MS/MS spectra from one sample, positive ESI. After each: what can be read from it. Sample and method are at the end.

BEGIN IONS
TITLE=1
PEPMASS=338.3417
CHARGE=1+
57.073 3
69.072 4
83.087 5
97.102 4 C7H13+
121.102 3 C9H13+
135.117 5 C10H15+
149.133 4 C11H17+ (loss of C11H27NO)
303.306 17 C22H39+ (loss of H2O + NH3)
321.316 28 C22H41O+ (loss of NH3)
338.342 100 C22H44NO+ precursor
END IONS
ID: Composition C22H44NO+; not identified further. Retention time: 4.5 min.

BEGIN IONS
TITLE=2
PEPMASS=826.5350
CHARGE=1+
184.073 3
621.484 1
643.469 13
754.539 6
767.462 12 C43H69NaO8P+ (loss of C3H9N)
806.507 7
806.559 2
808.586 8
812.601 3
826.536 100 C46H78NNaO8P+ precursor
END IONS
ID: Likely formula C46H78NO8P ([M+Na]+, ion C46H78NNaO8P+). Likely class: Glycerophospholipids. Retention time: 5.7 min.

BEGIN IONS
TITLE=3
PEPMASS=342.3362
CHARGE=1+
121.102 10 C9H13+
139.109 10
255.237 12
289.287 18
307.268 11
307.298 26 C21H39O+ (loss of H2O + NH3)
325.166 9
325.310 100 C21H41O2+ (loss of NH3)
325.333 39
342.336 34 C21H44NO2+ precursor
END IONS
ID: Composition C21H44NO2+; not identified further. Retention time: 4.1 min.

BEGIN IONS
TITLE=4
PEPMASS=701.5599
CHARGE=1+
184.074 41 C5H15NO4P+
653.441 6
698.499 13
701.560 100 C39H78N2O6P+ precursor
END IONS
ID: sphingomyelin; SM 34:2;O2; C39H77N2O6P; [M+H]+. Retention time: 5.4 min.

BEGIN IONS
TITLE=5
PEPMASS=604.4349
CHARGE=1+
104.106 1
125.000 1 C2H6O4P+
184.073 14 C5H15NO4P+
258.109 1 C8H21NO6P+
423.347 11 C26H47O4+ (loss of C6H16NO3P)
438.253 1
490.389 6 C30H52NO4+ (loss of C2H11O3P)
546.353 1 C28H53NO7P+ (loss of C4H10)
586.422 8 C32H61NO6P+ (loss of H2O)
604.434 100 C32H63NO7P+ precursor
END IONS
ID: Lipid LPC 24:2 (C32H62NO7P, [M+H]+); chains and positions are not fixed. Retention time: 3.7 min.

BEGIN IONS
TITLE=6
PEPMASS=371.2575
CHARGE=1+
147.116 10 C11H15+
159.116 14 C12H15+
239.178 9 C18H23+ (loss of C6H12O3)
253.195 24 C19H25+ (loss of C5H10O3)
254.202 19 C19H26+•
271.207 10 C19H27O+ (loss of C5H8O2)
307.241 12 C23H31+ (loss of CH2O2 + H2O)
335.237 11 C24H31O+ (loss of 2 H2O)
353.247 75 C24H33O2+ (loss of H2O)
371.258 100 C24H35O3+ precursor
END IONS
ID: Composition C24H35O3+; not identified further. Likely class: Steroids and steroid derivatives. Retention time: 4.8 min.

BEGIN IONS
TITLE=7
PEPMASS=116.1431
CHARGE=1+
58.068 13
72.083 4
74.098 64 C4H12N+ (loss of C3H6)
116.144 100 C7H18N+ precursor
END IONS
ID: Likely formula C7H17N ([M+H]+, ion C7H18N+). Retention time: 4.0 min.
Possible structures for C7H17N [M+H]+ (probability): Tuaminoheptane, CCCCCC(C)N 0.33 | CCCN(CC)CC 0.14 | N-methyl-N-propan-2-ylpropan-1-amine, CCCN(C)C(C)C 0.11 | Heptylamine, CCCCCCCN 0.05 | not listed 0.37

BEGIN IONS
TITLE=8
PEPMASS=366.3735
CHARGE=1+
97.103 2
135.118 3 C10H15+
279.095 4
296.296 2
331.336 7 C24H43+ (loss of H2O + NH3)
340.358 65 C22H46NO+ (loss of C2H2)
349.348 15 C24H45O+ (loss of NH3)
366.374 100 C24H48NO+ precursor
END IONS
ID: Composition C24H48NO+; not identified further. Retention time: 5.4 min.

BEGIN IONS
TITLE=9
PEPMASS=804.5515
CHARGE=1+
184.073 21 C5H15NO4P+
413.265 1
414.271 1
727.521 1
727.579 2
760.583 2
774.564 15
801.972 1
804.554 100 C46H79NO8P+ precursor
END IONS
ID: phosphatidylcholine; PC 38:7; C46H78NO8P; [M+H]+. Retention time: 5.6 min.

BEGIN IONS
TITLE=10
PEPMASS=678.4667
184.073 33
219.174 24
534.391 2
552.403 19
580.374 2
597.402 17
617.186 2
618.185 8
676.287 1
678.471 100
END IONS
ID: No annotation. Retention time: 3.4 min.

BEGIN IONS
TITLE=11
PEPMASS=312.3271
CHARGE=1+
57.072 2
127.083 1
139.117 1
161.101 1
221.113 1
256.263 22 C16H34NO+ (loss of C4H8)
270.151 1
295.185 1
295.233 2
312.327 100 C20H42NO+ precursor
END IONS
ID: Likely formula C20H41NO ([M+H]+, ion C20H42NO+). Retention time: 3.8 min.

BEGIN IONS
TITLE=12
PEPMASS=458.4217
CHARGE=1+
156.138 3 C9H18NO+
174.148 13 C9H20NO2+
284.296 2 C18H38NO+ (loss of C9H18O3)
325.311 11 C21H41O2+ (loss of C6H15NO2)
354.373 24 C23H48NO+ (loss of C4H8O3)
440.410 1 C27H54NO3+ (loss of H2O)
458.421 100 C27H56NO4+ precursor
END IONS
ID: Best ion formula, uncertain: C27H56NO4+. Retention time: 5.1 min.

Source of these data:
Species: Mus musculus
Run details: material: plasma; treatment: maternal control diet plus BPA; time: 10 months
Project: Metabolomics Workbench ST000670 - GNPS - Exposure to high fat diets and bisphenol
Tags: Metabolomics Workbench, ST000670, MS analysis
